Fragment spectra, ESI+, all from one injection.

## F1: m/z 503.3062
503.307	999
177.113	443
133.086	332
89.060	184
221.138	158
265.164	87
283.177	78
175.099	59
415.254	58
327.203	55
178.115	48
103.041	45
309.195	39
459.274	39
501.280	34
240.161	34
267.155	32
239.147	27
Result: Ion formula C22H47O12+; adduct and structure open. Likely class: Organooxygen compounds. RT 2.8 min.

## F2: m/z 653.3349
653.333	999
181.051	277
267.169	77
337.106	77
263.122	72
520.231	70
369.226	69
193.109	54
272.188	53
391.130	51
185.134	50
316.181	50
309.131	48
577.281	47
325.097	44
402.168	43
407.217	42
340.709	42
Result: Unknown. RT 2.9 min.

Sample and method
Source: Homo sapiens
MS platform: maXis
Preparation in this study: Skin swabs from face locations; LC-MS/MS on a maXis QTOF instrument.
Material: facial skin swab
Treatment: no cleanser (washout, water only)
Data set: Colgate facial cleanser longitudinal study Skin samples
Keywords: Facial cleanser, skin, temporal
